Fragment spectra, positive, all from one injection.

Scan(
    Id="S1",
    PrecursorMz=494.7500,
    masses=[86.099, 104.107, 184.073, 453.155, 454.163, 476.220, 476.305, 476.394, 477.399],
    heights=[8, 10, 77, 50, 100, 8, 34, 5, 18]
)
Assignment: Not annotated. Eluted at 87 s.

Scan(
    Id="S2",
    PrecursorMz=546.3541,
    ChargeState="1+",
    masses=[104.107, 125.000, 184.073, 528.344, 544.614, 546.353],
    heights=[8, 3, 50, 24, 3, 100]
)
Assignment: Level 3: LPC 20:3 | C28H52NO7P | [M+H]+. Double-bond position and branching are not determined. Eluted at 90 s.
Annotated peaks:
104.107 = C5H14NO+
125.000 = C2H6O4P+
184.073 = C5H15NO4P+
528.344 = C28H51NO6P+ loss of H2O
546.353 = C28H53NO7P+ precursor

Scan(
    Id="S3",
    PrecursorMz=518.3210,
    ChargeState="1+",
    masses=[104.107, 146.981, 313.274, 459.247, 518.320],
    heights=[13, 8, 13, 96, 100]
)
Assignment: Lipid LPC 16:0 (C24H50NO7P, [M+Na]+), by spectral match. The spectrum gives chain length, not branching or attachment site. Eluted at 94 s.
Annotated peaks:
104.107 = C5H14NO+
146.981 = C2H5NaO4P+
313.274 = C19H37O3+
459.247 = C21H41NaO7P+ loss of C3H9N
518.320 = C24H50NNaO7P+ precursor

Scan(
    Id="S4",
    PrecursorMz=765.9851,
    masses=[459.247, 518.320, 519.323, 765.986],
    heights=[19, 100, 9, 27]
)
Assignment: Unassigned. Eluted at 96 s.

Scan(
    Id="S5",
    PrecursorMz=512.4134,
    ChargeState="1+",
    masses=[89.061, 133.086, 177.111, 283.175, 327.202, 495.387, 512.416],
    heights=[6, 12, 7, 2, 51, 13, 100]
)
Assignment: C26H58NO8+; most likely C26H54O8 as [M+NH4]+. No structure assigned. Eluted at 97 s.
Annotated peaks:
89.061 = C4H9O2+
133.086 = C6H13O3+
177.111 = C8H17O4+
283.175 = C12H27O7+
327.202 = C14H31O8+
495.387 = C26H55O8+ loss of NH3
512.416 = C26H58NO8+ precursor
Candidates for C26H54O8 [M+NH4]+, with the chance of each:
Dodecylheptaglycol, CCCCCCCCCCCCOCCOCCOCCOCCOCCOCCOCCO (18%)
CCCCCCCCCCC(C)OCCOCCOCCOCCOCCOCCOCCO (in silico) (7%)
CCCCCCCC(CCCC)OCCOCCOCCOCCOCCOCCOCCO (6%)
not listed (69%)

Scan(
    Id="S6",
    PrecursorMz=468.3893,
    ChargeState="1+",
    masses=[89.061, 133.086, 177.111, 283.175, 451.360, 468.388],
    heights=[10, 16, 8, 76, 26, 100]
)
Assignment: C24H54NO7+; most likely C24H50O7 as [M+NH4]+. No structure assigned. Eluted at 99 s.
Annotated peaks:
283.175 = C12H27O7+
451.360 = C24H51O7+ loss of NH3
468.388 = C24H54NO7+ precursor
Candidates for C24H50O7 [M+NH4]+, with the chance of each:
Hexaethylene glycol monododecyl ether, CCCCCCCCCCCCOCCOCCOCCOCCOCCOCCO (45%)
CCCCCCCCCCC(C)OCCOCCOCCOCCOCCOCCO (in silico) (4%)
CCCCCCCC(CCCC)OCCOCCOCCOCCOCCOCCO (3%)
not listed (48%)

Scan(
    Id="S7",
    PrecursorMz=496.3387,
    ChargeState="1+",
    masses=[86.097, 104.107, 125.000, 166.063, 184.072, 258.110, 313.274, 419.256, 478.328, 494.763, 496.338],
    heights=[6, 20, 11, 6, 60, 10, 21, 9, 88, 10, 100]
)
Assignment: lysophosphatidylcholine; LPC 16:0; C24H50NO7P; [M+H]+. Eluted at 102 s.
Annotated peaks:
86.097 = C5H12N+
104.107 = C5H14NO+
125.000 = C2H6O4P+
166.063 = C5H13NO3P+
184.072 = C5H15NO4P+
258.110 = C8H21NO6P+
313.274 = C19H37O3+
419.256 = C21H40O6P+ loss of C3H11NO
478.328 = C24H49NO6P+ loss of H2O
496.338 = C24H51NO7P+ precursor

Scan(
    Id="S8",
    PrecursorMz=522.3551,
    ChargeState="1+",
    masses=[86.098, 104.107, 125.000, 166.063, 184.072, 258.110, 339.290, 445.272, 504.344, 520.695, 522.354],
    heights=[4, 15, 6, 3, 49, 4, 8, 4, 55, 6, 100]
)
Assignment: [M+H]+ of LPC 18:1, C26H52NO7P (rule-based lipid annotation). Double-bond position and branching are not determined. Eluted at 105 s.
Annotated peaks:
104.107 = C5H14NO+
125.000 = C2H6O4P+
166.063 = C5H13NO3P+
184.072 = C5H15NO4P+
258.110 = C8H21NO6P+
339.290 = C21H39O3+
445.272 = C23H42O6P+ loss of C3H11NO
504.344 = C26H51NO6P+ loss of H2O
522.354 = C26H53NO7P+ precursor

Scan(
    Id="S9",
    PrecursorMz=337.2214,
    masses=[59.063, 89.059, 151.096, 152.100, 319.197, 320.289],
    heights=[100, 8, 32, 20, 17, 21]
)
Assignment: Not annotated. Eluted at 112 s.

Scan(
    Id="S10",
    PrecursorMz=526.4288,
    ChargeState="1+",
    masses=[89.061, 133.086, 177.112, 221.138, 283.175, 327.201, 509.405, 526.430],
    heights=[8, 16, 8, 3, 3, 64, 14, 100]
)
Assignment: C27H60NO8+; most likely C27H56O8 as [M+NH4]+. No structure assigned. Eluted at 117 s.
Annotated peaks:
283.175 = C12H27O7+
327.201 = C14H31O8+
509.405 = C27H57O8+ loss of NH3
526.430 = C27H60NO8+ precursor

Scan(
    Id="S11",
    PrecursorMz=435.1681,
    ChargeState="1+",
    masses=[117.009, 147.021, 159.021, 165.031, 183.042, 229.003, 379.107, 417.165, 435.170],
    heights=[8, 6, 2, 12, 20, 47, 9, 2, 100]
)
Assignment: C19H33O7P2+; most likely C19H32O7P2 as [M+H]+. No structure assigned. Eluted at 119 s.
Annotated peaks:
147.021 = C5H8O3P+
159.021 = C6H8O3P+
165.031 = C5H10O4P+
229.003 = C5H11O6P2+
379.107 = C15H25O7P2+ loss of C4H8
435.170 = C19H33O7P2+ precursor
Candidates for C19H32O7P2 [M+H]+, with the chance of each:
CC(C)(C)c1ccc(OP2OCC(CO)(COP(O)O)CO2)c(C(C)(C)C)c1 (in silico) (20%)
not listed (80%)

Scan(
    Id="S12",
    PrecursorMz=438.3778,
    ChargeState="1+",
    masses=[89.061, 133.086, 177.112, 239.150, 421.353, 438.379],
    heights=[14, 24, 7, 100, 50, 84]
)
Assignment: C23H52NO6+; most likely C23H48O6 as [M+NH4]+. No structure assigned. Eluted at 124 s.
Annotated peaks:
239.150 = C10H23O6+
421.353 = C23H49O6+ loss of NH3
438.379 = C23H52NO6+ precursor
Candidates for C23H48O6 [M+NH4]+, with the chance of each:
2-[2-[2-[2-(2-tridecoxyethoxy)ethoxy]ethoxy]ethoxy]ethanol, CCCCCCCCCCCCCOCCOCCOCCOCCOCCO (20%)
CCCCCCCCCCCC(C)OCCOCCOCCOCCOCCO (in silico) (8%)
CC(C)CC(C)CCCC(C)CCOCCOCCOCCOCCOCCO (3%)
not listed (69%)

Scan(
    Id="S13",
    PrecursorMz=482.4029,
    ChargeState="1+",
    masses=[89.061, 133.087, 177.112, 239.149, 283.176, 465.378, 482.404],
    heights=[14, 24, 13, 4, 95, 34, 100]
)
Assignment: C25H56NO7+; most likely C25H52O7 as [M+NH4]+. No structure assigned. Eluted at 124 s.
Annotated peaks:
239.149 = C10H23O6+
283.176 = C12H27O7+
465.378 = C25H53O7+ loss of NH3
482.404 = C25H56NO7+ precursor
Candidates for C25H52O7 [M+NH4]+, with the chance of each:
CCCCCCCCCCCCCOCCOCCOCCOCCOCCOCCO (22%)
CCCCCCCCCCCC(C)OCCOCCOCCOCCOCCOCCO (in silico) (10%)
not listed (68%)

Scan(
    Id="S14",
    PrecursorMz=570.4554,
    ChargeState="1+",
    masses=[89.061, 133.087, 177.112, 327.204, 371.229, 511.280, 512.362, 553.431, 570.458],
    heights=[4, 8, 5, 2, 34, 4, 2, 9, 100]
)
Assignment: C29H64NO9+; most likely C29H60O9 as [M+NH4]+. No structure assigned. Class: Organooxygen compounds. Eluted at 125 s.
Annotated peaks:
133.087 = C6H13O3+
177.112 = C8H17O4+
371.229 = C16H35O9+
553.431 = C29H61O9+ loss of NH3
570.458 = C29H64NO9+ precursor
Candidates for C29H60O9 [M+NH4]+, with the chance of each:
CCCCCCCCCCCC(C)OCCOCCOCCOCCOCCOCCOCCOCCO (23%)
CCCCCCCCCCCCCOCCOCCOCCOCCOCCOCCOCCOCCO (6%)
CCCCCCC(CCCCCC)OCCOCCOCCOCCOCCOCCOCCOCCO (in silico) (3%)
not listed (68%)

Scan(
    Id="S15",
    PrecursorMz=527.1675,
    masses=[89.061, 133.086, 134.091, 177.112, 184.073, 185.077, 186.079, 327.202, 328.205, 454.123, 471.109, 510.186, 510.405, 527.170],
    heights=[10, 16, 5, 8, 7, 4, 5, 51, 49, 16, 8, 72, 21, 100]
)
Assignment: Unassigned. Eluted at 127 s.

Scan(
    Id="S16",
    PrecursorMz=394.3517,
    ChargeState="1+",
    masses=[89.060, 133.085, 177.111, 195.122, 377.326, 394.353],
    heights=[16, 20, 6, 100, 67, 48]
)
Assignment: C21H48NO5+; most likely C21H44O5 as [M+NH4]+. No structure assigned. Eluted at 129 s.
Annotated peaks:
195.122 = C8H19O5+
377.326 = C21H45O5+ loss of NH3
394.353 = C21H48NO5+ precursor
Candidates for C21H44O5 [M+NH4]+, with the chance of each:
2-[2-[2-(2-tridecoxyethoxy)ethoxy]ethoxy]ethanol, CCCCCCCCCCCCCOCCOCCOCCOCCO (26%)
2-[2-[2-[2-(11-methyldodecoxy)ethoxy]ethoxy]ethoxy]ethanol, CC(C)CCCCCCCCCCOCCOCCOCCOCCO (3%)
not listed (71%)

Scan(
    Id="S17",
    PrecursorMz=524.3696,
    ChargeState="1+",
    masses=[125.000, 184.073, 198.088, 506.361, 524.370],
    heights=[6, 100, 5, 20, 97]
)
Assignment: [M+H]+ of LPC 18:0, C26H54NO7P; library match, given at the level the spectrum supports. Eluted at 129 s.
Annotated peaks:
184.073 = C5H15NO4P+
506.361 = C26H53NO6P+ loss of H2O
524.370 = C26H55NO7P+ precursor

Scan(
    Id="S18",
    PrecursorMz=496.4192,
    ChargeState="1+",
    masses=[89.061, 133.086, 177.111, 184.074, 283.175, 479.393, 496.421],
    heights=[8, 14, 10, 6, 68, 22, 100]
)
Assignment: C26H58NO7+; most likely C26H54O7 as [M+NH4]+. No structure assigned. Eluted at 148 s.
Annotated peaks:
283.175 = C12H27O7+
479.393 = C26H55O7+ loss of NH3
496.421 = C26H58NO7+ precursor
Candidates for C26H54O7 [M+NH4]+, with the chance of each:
3,6,9,12,15,18-Hexaoxadotriacontan-1-ol, CCCCCCCCCCCCCCOCCOCCOCCOCCOCCOCCO (30%)
CCCCCCCCCCCCC(C)OCCOCCOCCOCCOCCOCCO (in silico) (7%)
not listed (63%)

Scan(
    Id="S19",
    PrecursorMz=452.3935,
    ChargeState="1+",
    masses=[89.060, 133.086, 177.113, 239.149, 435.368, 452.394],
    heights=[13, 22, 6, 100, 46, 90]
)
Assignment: C24H54NO6+; most likely C24H50O6 as [M+NH4]+. No structure assigned. Eluted at 152 s.
Annotated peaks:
239.149 = C10H23O6+
435.368 = C24H51O6+ loss of NH3
452.394 = C24H54NO6+ precursor
Candidates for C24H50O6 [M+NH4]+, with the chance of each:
CCCCCCCCCCCCCCOCCOCCOCCOCCOCCO (43%)
CCCCCCCCCCCCC(C)OCCOCCOCCOCCOCCO (in silico) (5%)
not listed (52%)

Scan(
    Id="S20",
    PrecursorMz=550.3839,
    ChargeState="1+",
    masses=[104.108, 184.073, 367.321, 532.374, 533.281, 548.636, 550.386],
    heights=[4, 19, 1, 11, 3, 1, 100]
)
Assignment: LPC 20:1, C28H56NO7P, [M+H]+; lysophosphatidylcholine by its class-specific fragments. Eluted at 152 s.
Annotated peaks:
104.108 = C5H14NO+
184.073 = C5H15NO4P+
367.321 = C23H43O3+
532.374 = C28H55NO6P+ loss of H2O
550.386 = C28H57NO7P+ precursor

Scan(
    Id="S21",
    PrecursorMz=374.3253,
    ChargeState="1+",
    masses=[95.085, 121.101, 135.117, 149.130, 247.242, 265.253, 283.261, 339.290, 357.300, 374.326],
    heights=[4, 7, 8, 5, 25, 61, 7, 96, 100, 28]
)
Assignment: [M+NH4]+ of MG 18:1, C21H40O4. Eluted at 170 s.
Annotated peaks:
95.085 = C7H11+
121.101 = C9H13+
135.117 = C10H15+
247.242 = C18H31+
265.253 = C18H33O+
339.290 = C21H39O3+ loss of H2O + NH3
357.300 = C21H41O4+ loss of NH3
374.326 = C21H44NO4+ precursor

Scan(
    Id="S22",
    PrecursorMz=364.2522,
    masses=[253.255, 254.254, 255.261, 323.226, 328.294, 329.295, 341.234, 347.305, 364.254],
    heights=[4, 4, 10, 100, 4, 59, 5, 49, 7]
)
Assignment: No annotation. Eluted at 195 s.

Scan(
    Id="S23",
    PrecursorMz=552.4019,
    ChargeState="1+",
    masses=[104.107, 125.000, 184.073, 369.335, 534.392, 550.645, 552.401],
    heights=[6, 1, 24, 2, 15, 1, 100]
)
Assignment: [M+H]+ of LPC 20:0, C28H58NO7P (rule-based lipid annotation). Branching and the place of the chain on the backbone are not determined. Eluted at 195 s.
Annotated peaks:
104.107 = C5H14NO+
125.000 = C2H6O4P+
184.073 = C5H15NO4P+
369.335 = C23H45O3+
534.392 = C28H57NO6P+ loss of H2O
552.401 = C28H59NO7P+ precursor

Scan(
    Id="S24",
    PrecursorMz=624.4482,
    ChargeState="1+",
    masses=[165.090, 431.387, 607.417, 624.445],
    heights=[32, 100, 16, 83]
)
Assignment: C35H62NO8+; most likely C35H58O8 as [M+NH4]+. No structure assigned. Eluted at 198 s.
Annotated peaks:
165.090 = C10H13O2+
431.387 = C29H51O2+
607.417 = C35H59O8+ loss of NH3
624.445 = C35H62NO8+ precursor
Candidates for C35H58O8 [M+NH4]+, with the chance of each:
Cc1c(C)c2c(c(C)c1OC1OC(C(=O)O)C(O)C(O)C1O)CCC(C)(CCCC(C)CCCC(C)CCCC(C)C)O2 (in silico) (23%)
not listed (77%)

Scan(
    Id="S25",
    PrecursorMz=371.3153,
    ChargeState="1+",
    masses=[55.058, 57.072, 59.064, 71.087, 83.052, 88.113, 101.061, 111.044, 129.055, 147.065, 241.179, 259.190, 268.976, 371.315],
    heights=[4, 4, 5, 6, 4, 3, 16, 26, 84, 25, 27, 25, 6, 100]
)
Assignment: Di(2-ethylhexyl) adipate, C22H42O4, [M+H]+, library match (level 2). SMILES CCCCC(CC)COC(=O)CCCCC(=O)OCC(CC)CCCC. Eluted at 207 s.
Annotated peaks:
101.061 = C5H9O2+
111.044 = C6H7O2+
129.055 = C6H9O3+
147.065 = C6H11O4+
241.179 = C14H25O3+ (piece *C(=O)CCCCC(=O)OCC(CC)CCCC)
259.190 = C14H27O4+ (piece *OC(=O)CCCCC(=O)OCC(CC)CCCC)
371.315 = C22H43O4+ precursor

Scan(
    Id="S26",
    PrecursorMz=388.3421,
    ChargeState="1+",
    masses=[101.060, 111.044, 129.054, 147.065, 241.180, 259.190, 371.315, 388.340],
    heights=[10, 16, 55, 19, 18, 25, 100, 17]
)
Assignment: Composition C22H46NO4+; not identified further. Eluted at 207 s.
Annotated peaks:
101.060 = C5H9O2+
111.044 = C6H7O2+
129.054 = C6H9O3+
147.065 = C6H11O4+
259.190 = C14H27O4+
371.315 = C22H43O4+ loss of NH3
388.340 = C22H46NO4+ precursor

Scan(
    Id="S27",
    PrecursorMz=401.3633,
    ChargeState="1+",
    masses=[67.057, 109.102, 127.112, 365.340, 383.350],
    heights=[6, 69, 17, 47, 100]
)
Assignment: C24H49O4+; most likely C24H48O4 as [M+H]+. No structure assigned. Class: Fatty Acyls. Eluted at 220 s.
Annotated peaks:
109.102 = C8H13+
127.112 = C8H15O+
365.340 = C24H45O2+ loss of 2 H2O
383.350 = C24H47O3+ loss of H2O

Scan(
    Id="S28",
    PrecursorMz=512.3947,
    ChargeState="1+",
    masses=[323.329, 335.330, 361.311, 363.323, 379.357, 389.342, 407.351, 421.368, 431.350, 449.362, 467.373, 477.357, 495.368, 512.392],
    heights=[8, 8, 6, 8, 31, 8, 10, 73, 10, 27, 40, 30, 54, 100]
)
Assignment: C29H54NO6+; most likely C29H50O6 as [M+NH4]+. No structure assigned. Eluted at 231 s.
Annotated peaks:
323.329 = C22H43O+
335.330 = C23H43O+
361.311 = C24H41O2+
363.323 = C24H43O2+
379.357 = C25H47O2+
389.342 = C26H45O2+
407.351 = C26H47O3+
421.368 = C27H49O3+ loss of C2H5NO3
431.350 = C28H47O3+ loss of CH7NO3
449.362 = C28H49O4+ loss of CH5NO2
467.373 = C28H51O5+ loss of CH3NO
477.357 = C29H49O5+ loss of H2O + NH3
495.368 = C29H51O6+ loss of NH3
512.392 = C29H54NO6+ precursor

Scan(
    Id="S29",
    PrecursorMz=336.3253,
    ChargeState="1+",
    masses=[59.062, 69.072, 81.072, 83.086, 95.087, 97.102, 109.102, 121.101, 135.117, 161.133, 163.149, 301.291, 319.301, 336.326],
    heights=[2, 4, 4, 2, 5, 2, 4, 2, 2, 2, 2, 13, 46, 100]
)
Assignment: Composition C22H42NO+; not identified further. Eluted at 234 s.
Annotated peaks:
83.086 = C6H11+
95.087 = C7H11+
97.102 = C7H13+
109.102 = C8H13+
121.101 = C9H13+
135.117 = C10H15+
161.133 = C12H17+
163.149 = C12H19+
301.291 = C22H37+ loss of H2O + NH3
319.301 = C22H39O+ loss of NH3
336.326 = C22H42NO+ precursor

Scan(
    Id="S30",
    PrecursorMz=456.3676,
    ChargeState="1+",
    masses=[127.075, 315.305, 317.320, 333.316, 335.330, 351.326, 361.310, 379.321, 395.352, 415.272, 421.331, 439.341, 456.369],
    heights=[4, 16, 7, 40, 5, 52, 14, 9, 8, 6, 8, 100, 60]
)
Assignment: C26H50NO5+; most likely C26H46O5 as [M+NH4]+. No structure assigned. Eluted at 241 s.
Annotated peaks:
127.075 = C7H11O2+
315.305 = C23H39+
317.320 = C23H41+
333.316 = C23H41O+
335.330 = C23H43O+
351.326 = C23H43O2+
361.310 = C24H41O2+ loss of C2H9NO3
379.321 = C24H43O3+ loss of C2H7NO2
395.352 = C25H47O3+ loss of CH3NO2
421.331 = C26H45O4+ loss of H2O + NH3
439.341 = C26H47O5+ loss of NH3
456.369 = C26H50NO5+ precursor
Candidates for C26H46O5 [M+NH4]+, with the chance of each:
CCCCCCCCCCCCCCCCCC=C1CC(CO)(COC(C)=O)OC1=O (46%)
not listed (54%)

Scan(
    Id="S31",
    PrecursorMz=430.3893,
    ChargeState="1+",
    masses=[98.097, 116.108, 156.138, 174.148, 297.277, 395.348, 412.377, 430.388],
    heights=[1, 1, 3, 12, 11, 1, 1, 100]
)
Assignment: C25H52NO4+; most likely C25H51NO4 as [M+H]+. No structure assigned. Class: Fatty Acyls. Eluted at 261 s.
Annotated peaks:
98.097 = C6H12N+
116.108 = C6H14NO+
156.138 = C9H18NO+
174.148 = C9H20NO2+
297.277 = C19H37O2+
412.377 = C25H50NO3+ loss of H2O
430.388 = C25H52NO4+ precursor
Candidates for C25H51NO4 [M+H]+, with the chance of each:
CCCCCCCCCCCCCCCC(=O)OC(C)CN(CC(C)O)CC(C)O (in silico) (17%)
not listed (83%)

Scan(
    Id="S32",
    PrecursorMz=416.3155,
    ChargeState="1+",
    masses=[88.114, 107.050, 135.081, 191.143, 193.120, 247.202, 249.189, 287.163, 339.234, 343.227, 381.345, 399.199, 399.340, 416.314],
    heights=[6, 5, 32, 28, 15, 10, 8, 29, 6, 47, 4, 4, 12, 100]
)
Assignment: Composition C26H42NO3+; not identified further. Eluted at 264 s.
Annotated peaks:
107.050 = C7H7O+
135.081 = C9H11O+
191.143 = C13H19O+
287.163 = C18H23O3+
339.234 = C23H31O2+ loss of C3H11NO
343.227 = C22H31O3+ loss of C4H11N
416.314 = C26H42NO3+ precursor
Candidates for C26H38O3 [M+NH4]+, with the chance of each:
CC(C)(C)c1ccc(OCCCOCCCOc2ccc(C(C)(C)C)cc2)cc1 (in silico) (11%)
not listed (89%)

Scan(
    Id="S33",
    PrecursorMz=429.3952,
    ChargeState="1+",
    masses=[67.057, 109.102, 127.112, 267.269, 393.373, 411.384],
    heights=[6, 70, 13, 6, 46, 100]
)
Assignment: C26H53O4+; most likely C26H52O4 as [M+H]+. No structure assigned. Eluted at 279 s.
Annotated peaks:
109.102 = C8H13+
127.112 = C8H15O+
267.269 = C18H35O+
393.373 = C26H49O2+ loss of 2 H2O
411.384 = C26H51O3+ loss of H2O

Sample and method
Source: Mus musculus
Strain: C57BL/6
Treatment: high-fat diet
Material: plasma
Time: 16 weeks of age
Study: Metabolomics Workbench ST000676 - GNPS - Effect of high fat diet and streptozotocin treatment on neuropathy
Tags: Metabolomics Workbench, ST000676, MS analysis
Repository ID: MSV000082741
